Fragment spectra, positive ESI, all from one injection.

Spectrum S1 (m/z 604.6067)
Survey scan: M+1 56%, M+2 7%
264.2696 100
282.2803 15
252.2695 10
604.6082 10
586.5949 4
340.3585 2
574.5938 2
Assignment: Head-group and chain ions give ceramide: Cer 18:1;O2/22:0, C40H79NO3, [M+H-H2O]+. Observed at 831 s. Collision energy 25.

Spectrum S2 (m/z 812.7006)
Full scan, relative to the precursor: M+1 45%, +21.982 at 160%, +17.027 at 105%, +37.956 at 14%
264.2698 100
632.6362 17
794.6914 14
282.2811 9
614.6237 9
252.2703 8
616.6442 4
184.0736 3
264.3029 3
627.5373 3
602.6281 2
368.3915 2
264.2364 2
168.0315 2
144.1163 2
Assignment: Fragments are those of a hexosylceramide. Mass fits HexCer 18:1;O2/24:0, C48H93NO8, as [M+H]+. Double-bond positions are not determined. Observed at 836 s. Collision energy 25.
Peak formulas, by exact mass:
m/z 252.2703 C17H34N+
m/z 282.2811 C18H36NO+
m/z 616.6442 C42H82NO+
m/z 794.6914 C48H92NO7+

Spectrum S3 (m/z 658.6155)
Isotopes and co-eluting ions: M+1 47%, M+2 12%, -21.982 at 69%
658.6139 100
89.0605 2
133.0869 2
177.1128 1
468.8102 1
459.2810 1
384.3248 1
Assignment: [M+Na]+ of Cer 41:1;O2, C41H81NO3. Another ion of the same compound would help confirm this. Observed at 861 s. Collision energy 25.

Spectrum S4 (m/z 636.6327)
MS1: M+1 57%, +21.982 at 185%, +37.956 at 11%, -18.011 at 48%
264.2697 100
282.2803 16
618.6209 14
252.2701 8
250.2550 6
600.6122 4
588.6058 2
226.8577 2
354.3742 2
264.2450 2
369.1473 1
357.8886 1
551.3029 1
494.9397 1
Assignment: Level 3: Cer 18:1;O2/23:0 | C41H81NO3 | [M+H]+. Observed at 862 s. Collision energy 25.
Peak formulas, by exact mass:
m/z 250.2550 C17H32N+
m/z 252.2701 C17H34N+

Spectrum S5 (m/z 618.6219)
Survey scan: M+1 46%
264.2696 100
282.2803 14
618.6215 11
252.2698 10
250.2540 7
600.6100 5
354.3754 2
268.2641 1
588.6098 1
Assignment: Level 3: Cer 18:1;O2/23:0 | C41H81NO3 | [M+H-H2O]+. Observed at 863 s. Collision energy 25.
Peak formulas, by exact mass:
m/z 252.2698 C17H34N+
m/z 618.6215 precursor

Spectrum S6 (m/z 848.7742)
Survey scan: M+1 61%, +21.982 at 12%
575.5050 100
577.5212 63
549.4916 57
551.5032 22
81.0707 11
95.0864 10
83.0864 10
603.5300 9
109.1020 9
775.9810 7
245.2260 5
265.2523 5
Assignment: triacylglycerol; TG 50:2; C53H98O6; [M+NH4]+. Observed at 866 s. Collision energy 25.
Peak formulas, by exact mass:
m/z 81.0707 C6H9+
m/z 83.0864 C6H11+
m/z 95.0864 C7H11+
m/z 109.1020 C8H13+
m/z 549.4916 C35H65O4+

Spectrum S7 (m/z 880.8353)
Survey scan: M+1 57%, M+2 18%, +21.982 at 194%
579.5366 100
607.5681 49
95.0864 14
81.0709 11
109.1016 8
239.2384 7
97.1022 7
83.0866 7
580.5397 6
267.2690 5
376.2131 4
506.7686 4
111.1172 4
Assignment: triacylglycerol; TG 52:0; C55H106O6; [M+NH4]+. Observed at 867 s. Collision energy 25.
Peak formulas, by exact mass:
m/z 81.0709 C6H9+
m/z 83.0866 C6H11+
m/z 95.0864 C7H11+
m/z 97.1022 C7H13+
m/z 109.1016 C8H13+
m/z 239.2384 C16H31O+

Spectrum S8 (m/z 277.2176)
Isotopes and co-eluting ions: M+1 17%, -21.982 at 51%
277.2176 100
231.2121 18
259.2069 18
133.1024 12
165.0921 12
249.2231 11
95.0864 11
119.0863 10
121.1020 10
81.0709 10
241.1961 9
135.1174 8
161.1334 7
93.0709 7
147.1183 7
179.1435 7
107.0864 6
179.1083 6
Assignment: Composition C18H29O2+; not identified further. Possibly formed in the source. Observed at 887 s. Collision energy 25.
Peak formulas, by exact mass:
m/z 81.0709 C6H9+
m/z 93.0709 C7H9+
m/z 95.0864 C7H11+
m/z 107.0864 C8H11+
m/z 119.0863 C9H11+
m/z 121.1020 C9H13+
m/z 133.1024 C10H13+
m/z 135.1174 C10H15+
m/z 147.1183 C11H15+
m/z 161.1334 C12H17+
m/z 165.0921 C10H13O2+
m/z 179.1083 C11H15O2+
m/z 231.2121 C17H27+
m/z 249.2231 C17H29O+
m/z 259.2069 C18H27O+
m/z 277.2176 precursor

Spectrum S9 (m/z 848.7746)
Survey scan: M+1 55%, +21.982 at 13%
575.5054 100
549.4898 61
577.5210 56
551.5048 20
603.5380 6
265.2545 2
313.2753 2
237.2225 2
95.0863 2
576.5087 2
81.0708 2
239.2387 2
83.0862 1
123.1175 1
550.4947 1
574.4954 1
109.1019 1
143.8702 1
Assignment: triacylglycerol; TG 50:2; C53H98O6; [M+NH4]+. Observed at 888 s. Collision energy 25.
Peak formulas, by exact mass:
m/z 603.5380 C39H71O4+

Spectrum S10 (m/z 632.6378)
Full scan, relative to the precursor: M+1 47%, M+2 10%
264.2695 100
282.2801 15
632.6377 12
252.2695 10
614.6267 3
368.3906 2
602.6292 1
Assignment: Head-group and chain ions give ceramide: Cer 18:1;O2/24:0, C42H83NO3, [M+H-H2O]+. Observed at 890 s. Collision energy 25.

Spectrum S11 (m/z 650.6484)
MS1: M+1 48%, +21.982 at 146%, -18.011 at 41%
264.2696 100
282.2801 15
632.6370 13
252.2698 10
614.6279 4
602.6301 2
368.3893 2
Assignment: ceramide; Cer 18:1;O2/24:0; C42H83NO3; [M+H]+. Observed at 890 s. Collision energy 25.
Peak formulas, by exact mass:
m/z 252.2698 C17H34N+

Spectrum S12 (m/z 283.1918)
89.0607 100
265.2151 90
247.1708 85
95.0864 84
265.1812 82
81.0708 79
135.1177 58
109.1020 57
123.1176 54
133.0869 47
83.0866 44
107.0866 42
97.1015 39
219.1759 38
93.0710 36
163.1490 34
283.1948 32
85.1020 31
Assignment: C16H27O4+; most likely C16H26O4 as [M+H]+. No structure assigned. Observed at 919 s. Collision energy 25.
Peak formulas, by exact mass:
m/z 81.0708 C6H9+
m/z 83.0866 C6H11+
m/z 85.1020 C6H13+
m/z 93.0710 C7H9+
m/z 95.0864 C7H11+
m/z 97.1015 C7H13+
m/z 107.0866 C8H11+
m/z 109.1020 C8H13+
m/z 123.1176 C9H15+
m/z 135.1177 C10H15+
m/z 163.1490 C12H19+
m/z 219.1759 C15H23O+
m/z 247.1708 C16H23O2+
m/z 265.1812 C16H25O3+
m/z 283.1948 precursor

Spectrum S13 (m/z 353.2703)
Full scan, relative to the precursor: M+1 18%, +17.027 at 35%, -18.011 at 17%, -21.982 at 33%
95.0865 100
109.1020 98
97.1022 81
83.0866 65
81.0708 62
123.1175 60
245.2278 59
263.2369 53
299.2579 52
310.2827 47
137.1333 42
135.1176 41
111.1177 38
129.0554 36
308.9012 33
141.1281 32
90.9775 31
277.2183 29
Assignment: Composition C21H37O4+; not identified further. Observed at 922 s. Collision energy 25.
Peak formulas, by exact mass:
m/z 81.0708 C6H9+
m/z 83.0866 C6H11+
m/z 95.0865 C7H11+
m/z 97.1022 C7H13+
m/z 109.1020 C8H13+
m/z 111.1177 C8H15+
m/z 123.1175 C9H15+
m/z 129.0554 C6H9O3+
m/z 135.1176 C10H15+
m/z 137.1333 C10H17+
m/z 141.1281 C9H17O+
m/z 245.2278 C18H29+
m/z 277.2183 C18H29O2+

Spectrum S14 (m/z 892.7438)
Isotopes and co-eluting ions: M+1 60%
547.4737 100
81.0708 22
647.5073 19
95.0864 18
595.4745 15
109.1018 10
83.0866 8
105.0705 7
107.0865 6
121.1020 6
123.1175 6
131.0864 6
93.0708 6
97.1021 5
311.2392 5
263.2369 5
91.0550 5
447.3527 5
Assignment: Lipid: TG 54:8 (C57H94O6, [M+NH4]+). Sum composition; the individual chains are not resolved. Observed at 946 s. Collision energy 25.
Peak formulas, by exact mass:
m/z 81.0708 C6H9+
m/z 83.0866 C6H11+
m/z 91.0550 C7H7+
m/z 93.0708 C7H9+
m/z 95.0864 C7H11+
m/z 97.1021 C7H13+
m/z 105.0705 C8H9+
m/z 107.0865 C8H11+
m/z 109.1018 C8H13+
m/z 121.1020 C9H13+
m/z 123.1175 C9H15+
m/z 131.0864 C10H11+
m/z 311.2392 C22H31O+
m/z 647.5073 C43H67O4+

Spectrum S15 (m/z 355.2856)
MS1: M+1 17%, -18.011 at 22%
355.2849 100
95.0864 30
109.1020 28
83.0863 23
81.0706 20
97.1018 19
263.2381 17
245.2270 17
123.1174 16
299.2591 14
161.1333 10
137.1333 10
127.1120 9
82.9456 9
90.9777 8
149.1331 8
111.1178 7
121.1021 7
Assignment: [M+H]+ of C21H38O4. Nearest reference: MG 18:2; the fit is partial. The chain is known only by its carbons and double bonds. Belongs to monoacylglycerol. Observed at 952 s. Collision energy 25.
Peak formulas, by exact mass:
m/z 81.0706 C6H9+
m/z 83.0863 C6H11+
m/z 95.0864 C7H11+
m/z 97.1018 C7H13+
m/z 109.1020 C8H13+
m/z 111.1178 C8H15+
m/z 121.1021 C9H13+
m/z 123.1174 C9H15+
m/z 137.1333 C10H17+
m/z 149.1331 C11H17+
m/z 161.1333 C12H17+
m/z 355.2849 precursor

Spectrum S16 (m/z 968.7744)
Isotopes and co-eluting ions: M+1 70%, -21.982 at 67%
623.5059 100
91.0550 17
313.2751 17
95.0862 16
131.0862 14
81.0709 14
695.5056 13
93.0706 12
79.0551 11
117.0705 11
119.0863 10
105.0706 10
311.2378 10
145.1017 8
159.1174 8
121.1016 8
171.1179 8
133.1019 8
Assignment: triacylglycerol; TG 60:12; C63H98O6; [M+NH4]+. Only the total of carbons and double bonds is known. Observed at 954 s. Collision energy 25.
Peak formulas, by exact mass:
m/z 79.0551 C6H7+
m/z 81.0709 C6H9+
m/z 91.0550 C7H7+
m/z 93.0706 C7H9+
m/z 95.0862 C7H11+
m/z 105.0706 C8H9+
m/z 117.0705 C9H9+
m/z 119.0863 C9H11+
m/z 121.1016 C9H13+
m/z 131.0862 C10H11+
m/z 133.1019 C10H13+
m/z 145.1017 C11H13+
m/z 159.1174 C12H15+
m/z 171.1179 C13H15+

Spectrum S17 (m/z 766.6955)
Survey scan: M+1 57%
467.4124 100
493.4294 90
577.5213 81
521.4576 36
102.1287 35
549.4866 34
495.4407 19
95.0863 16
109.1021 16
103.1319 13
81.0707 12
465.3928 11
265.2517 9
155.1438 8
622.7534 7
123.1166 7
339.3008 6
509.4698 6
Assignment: Composition C47H92NO6+; not identified further. Likely class: Glycerolipids. Observed at 961 s. Collision energy 25.
Peak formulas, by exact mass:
m/z 81.0707 C6H9+
m/z 95.0863 C7H11+
m/z 109.1021 C8H13+
m/z 155.1438 C10H19O+
m/z 467.4124 C29H55O4+
m/z 493.4294 C31H57O4+

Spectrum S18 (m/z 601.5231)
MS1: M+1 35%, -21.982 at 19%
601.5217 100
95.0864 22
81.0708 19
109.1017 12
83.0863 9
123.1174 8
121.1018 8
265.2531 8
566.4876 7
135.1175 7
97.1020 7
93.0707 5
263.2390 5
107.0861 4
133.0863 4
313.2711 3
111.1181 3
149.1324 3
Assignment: C39H69O4+; most likely C39H70O5 as [M+H-H2O]+. No structure assigned. Likely class: Glycerolipids. Observed at 963 s. Collision energy 25.
Peak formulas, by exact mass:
m/z 81.0708 C6H9+
m/z 83.0863 C6H11+
m/z 93.0707 C7H9+
m/z 95.0864 C7H11+
m/z 97.1020 C7H13+
m/z 107.0861 C8H11+
m/z 109.1017 C8H13+
m/z 111.1181 C8H15+
m/z 121.1018 C9H13+
m/z 123.1174 C9H15+
m/z 135.1175 C10H15+
m/z 263.2390 C18H31O+
m/z 601.5217 precursor

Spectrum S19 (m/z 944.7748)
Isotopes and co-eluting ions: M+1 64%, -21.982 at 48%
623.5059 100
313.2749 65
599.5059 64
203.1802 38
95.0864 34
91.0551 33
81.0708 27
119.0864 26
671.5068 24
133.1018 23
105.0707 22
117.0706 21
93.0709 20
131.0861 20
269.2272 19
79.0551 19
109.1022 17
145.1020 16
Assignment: [M+NH4]+ of TG 58:10, C61H98O6 (rule-based lipid annotation). Observed at 965 s. Collision energy 25.
Peak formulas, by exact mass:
m/z 79.0551 C6H7+
m/z 81.0708 C6H9+
m/z 91.0551 C7H7+
m/z 93.0709 C7H9+
m/z 95.0864 C7H11+
m/z 105.0707 C8H9+
m/z 109.1022 C8H13+
m/z 117.0706 C9H9+
m/z 119.0864 C9H11+
m/z 131.0861 C10H11+
m/z 133.1018 C10H13+
m/z 145.1020 C11H13+
m/z 203.1802 C15H23+
m/z 671.5068 C45H67O4+

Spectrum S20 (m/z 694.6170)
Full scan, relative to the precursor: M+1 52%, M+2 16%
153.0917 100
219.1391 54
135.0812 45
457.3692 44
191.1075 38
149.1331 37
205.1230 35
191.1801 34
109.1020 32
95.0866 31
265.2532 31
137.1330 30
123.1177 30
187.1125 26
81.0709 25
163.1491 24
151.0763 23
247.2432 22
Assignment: C46H80NO3+; most likely C46H76O3 as [M+NH4]+. No structure assigned. Likely class: Prenol lipids. Observed at 966 s. Collision energy 25.
Possible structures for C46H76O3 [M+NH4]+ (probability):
CCCCCCCCCCCCCCCCCC(=O)Oc1cc2c(c(C)c1C)OC(C)(CCC=C(C)CCC=C(C)CCC=C(C)C)CC2 (in silico) (11%)
other (89%)
Peak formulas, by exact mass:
m/z 81.0709 C6H9+
m/z 95.0866 C7H11+
m/z 109.1020 C8H13+
m/z 123.1177 C9H15+
m/z 135.0812 C9H11O+
m/z 137.1330 C10H17+
m/z 149.1331 C11H17+
m/z 151.0763 C9H11O2+
m/z 153.0917 C9H13O2+
m/z 163.1491 C12H19+
m/z 187.1125 C13H15O+
m/z 191.1075 C12H15O2+
m/z 191.1801 C14H23+
m/z 219.1391 C14H19O2+
m/z 247.2432 C18H31+

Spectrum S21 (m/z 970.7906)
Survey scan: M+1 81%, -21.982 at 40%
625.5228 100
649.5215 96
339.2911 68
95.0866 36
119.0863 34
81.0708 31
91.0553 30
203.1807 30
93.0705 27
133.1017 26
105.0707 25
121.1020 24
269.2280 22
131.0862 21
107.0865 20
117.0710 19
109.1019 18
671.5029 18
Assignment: Best ion formula, uncertain: C63H104NO6+. Observed at 967 s. Collision energy 25.
Peak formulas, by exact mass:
m/z 81.0708 C6H9+
m/z 91.0553 C7H7+
m/z 93.0705 C7H9+
m/z 95.0866 C7H11+
m/z 105.0707 C8H9+
m/z 107.0865 C8H11+
m/z 109.1019 C8H13+
m/z 117.0710 C9H9+
m/z 119.0863 C9H11+
m/z 121.1020 C9H13+
m/z 131.0862 C10H11+
m/z 133.1017 C10H13+
m/z 203.1807 C15H23+
m/z 269.2280 C20H29+
m/z 339.2911 C21H39O3+
m/z 625.5228 C41H69O4+

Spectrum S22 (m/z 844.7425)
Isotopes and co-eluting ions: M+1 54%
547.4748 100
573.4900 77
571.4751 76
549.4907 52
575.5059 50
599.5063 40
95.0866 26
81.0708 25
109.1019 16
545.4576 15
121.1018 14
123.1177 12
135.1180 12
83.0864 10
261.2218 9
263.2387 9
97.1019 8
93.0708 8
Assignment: Lipid: TG 50:4 (C53H94O6, [M+NH4]+). Observed at 969 s. Collision energy 25.
Peak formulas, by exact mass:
m/z 81.0708 C6H9+
m/z 83.0864 C6H11+
m/z 93.0708 C7H9+
m/z 95.0866 C7H11+
m/z 97.1019 C7H13+
m/z 109.1019 C8H13+
m/z 121.1018 C9H13+
m/z 123.1177 C9H15+
m/z 135.1180 C10H15+
m/z 263.2387 C18H31O+
m/z 547.4748 C35H63O4+
m/z 549.4907 C35H65O4+
m/z 571.4751 C37H63O4+
m/z 599.5063 C39H67O4+

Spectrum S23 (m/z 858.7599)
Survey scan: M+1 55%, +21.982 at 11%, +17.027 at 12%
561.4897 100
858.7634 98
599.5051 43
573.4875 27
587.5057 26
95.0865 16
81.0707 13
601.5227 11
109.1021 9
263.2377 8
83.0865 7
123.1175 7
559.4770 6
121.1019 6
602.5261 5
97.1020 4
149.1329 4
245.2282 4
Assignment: [M+NH4]+ of TG 51:4, C54H96O6 (rule-based lipid annotation). Sum composition; the individual chains are not resolved. Observed at 978 s. Collision energy 25.
Peak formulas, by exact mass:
m/z 81.0707 C6H9+
m/z 83.0865 C6H11+
m/z 95.0865 C7H11+
m/z 97.1020 C7H13+
m/z 109.1021 C8H13+
m/z 121.1019 C9H13+
m/z 123.1175 C9H15+
m/z 559.4770 C36H63O4+
m/z 601.5227 C39H69O4+
m/z 858.7634 precursor

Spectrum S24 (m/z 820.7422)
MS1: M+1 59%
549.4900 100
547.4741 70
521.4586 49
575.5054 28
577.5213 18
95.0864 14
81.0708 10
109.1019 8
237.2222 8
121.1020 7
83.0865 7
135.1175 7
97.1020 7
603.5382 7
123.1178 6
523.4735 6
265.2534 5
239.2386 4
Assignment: Lipid: TG 48:2 (C51H94O6, [M+NH4]+). Sum composition; the individual chains are not resolved. Observed at 985 s. Collision energy 25.
Peak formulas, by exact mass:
m/z 81.0708 C6H9+
m/z 83.0865 C6H11+
m/z 95.0864 C7H11+
m/z 97.1020 C7H13+
m/z 109.1019 C8H13+
m/z 121.1020 C9H13+
m/z 123.1178 C9H15+
m/z 135.1175 C10H15+
m/z 239.2386 C16H31O+
m/z 603.5382 C39H71O4+

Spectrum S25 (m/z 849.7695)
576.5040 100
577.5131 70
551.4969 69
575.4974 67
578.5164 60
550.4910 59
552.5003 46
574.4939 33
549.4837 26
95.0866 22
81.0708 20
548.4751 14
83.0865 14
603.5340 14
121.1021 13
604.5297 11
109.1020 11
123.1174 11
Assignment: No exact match. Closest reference: TG 48:2 ([M+NH4]+ 820.7389), shifted by +29.0265 (+CH3N). Likely C52H97NO6, observed as [M+NH4]+. The formula is firmer than the structure. Observed at 988 s. Collision energy 25.
Peak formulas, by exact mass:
m/z 95.0866 C7H11+
m/z 109.1020 C8H13+
m/z 121.1021 C9H13+
m/z 123.1174 C9H15+
m/z 575.4974 C36H65NO4+•
m/z 576.5040 C36H66NO4+
m/z 577.5131 C36H67NO4+•
m/z 603.5340 C34H71N2O6+

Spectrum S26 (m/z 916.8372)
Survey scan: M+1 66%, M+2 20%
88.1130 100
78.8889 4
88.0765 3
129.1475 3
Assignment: Composition C58H110NO6+; not identified further. Likely class: Glycerolipids. Observed at 989 s. Collision energy 25.

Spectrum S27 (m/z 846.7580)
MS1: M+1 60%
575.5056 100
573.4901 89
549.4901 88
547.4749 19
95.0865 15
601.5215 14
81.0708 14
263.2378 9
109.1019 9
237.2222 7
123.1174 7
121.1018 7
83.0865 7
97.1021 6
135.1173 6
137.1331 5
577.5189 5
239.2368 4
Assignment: triacylglycerol; TG 50:3; C53H96O6; [M+NH4]+. Only the total of carbons and double bonds is known. Observed at 990 s. Collision energy 25.
Peak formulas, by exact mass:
m/z 81.0708 C6H9+
m/z 83.0865 C6H11+
m/z 95.0865 C7H11+
m/z 97.1021 C7H13+
m/z 109.1019 C8H13+
m/z 121.1018 C9H13+
m/z 123.1174 C9H15+
m/z 135.1173 C10H15+
m/z 137.1331 C10H17+
m/z 547.4749 C35H63O4+

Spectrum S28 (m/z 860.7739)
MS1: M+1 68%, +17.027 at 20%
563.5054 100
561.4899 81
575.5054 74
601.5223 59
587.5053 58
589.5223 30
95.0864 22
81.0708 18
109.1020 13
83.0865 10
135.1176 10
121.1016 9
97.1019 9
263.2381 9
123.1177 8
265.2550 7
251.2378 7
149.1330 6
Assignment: triacylglycerol; TG 51:3; C54H98O6; [M+NH4]+. Observed at 997 s. Collision energy 25.
Peak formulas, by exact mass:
m/z 81.0708 C6H9+
m/z 83.0865 C6H11+
m/z 95.0864 C7H11+
m/z 97.1019 C7H13+
m/z 109.1020 C8H13+
m/z 121.1016 C9H13+
m/z 123.1177 C9H15+
m/z 135.1176 C10H15+
m/z 149.1330 C11H17+
m/z 265.2550 C18H33O+
m/z 589.5223 C38H69O4+
m/z 601.5223 C39H69O4+

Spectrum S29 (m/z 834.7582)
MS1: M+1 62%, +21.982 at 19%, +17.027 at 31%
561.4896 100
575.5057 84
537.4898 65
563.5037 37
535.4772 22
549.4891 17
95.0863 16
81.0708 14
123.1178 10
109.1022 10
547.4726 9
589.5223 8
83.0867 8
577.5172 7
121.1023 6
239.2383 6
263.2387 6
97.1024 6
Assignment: triacylglycerol; TG 49:2; C52H96O6; [M+NH4]+. Only the total of carbons and double bonds is known. Observed at 999 s. Collision energy 25.
Peak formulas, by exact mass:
m/z 81.0708 C6H9+
m/z 83.0867 C6H11+
m/z 95.0863 C7H11+
m/z 97.1024 C7H13+
m/z 109.1022 C8H13+
m/z 121.1023 C9H13+
m/z 123.1178 C9H15+
m/z 239.2383 C16H31O+
m/z 263.2387 C18H31O+
m/z 535.4772 C34H63O4+
m/z 589.5223 C38H69O4+

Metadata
Sample origin: Mus musculus
Acquired on: Thermo Q Exactive Plus Orbitrap
Study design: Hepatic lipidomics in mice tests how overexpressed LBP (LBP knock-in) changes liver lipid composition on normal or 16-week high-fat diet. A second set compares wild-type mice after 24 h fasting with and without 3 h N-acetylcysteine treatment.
Time: 16 weeks
Method: positive mode, reversed phase C18
Genotype: wild type
Material: liver
Treatment: normal diet
Data set: Lipidomics study on the effect of LBP protein on hepatic lipid composition in mice
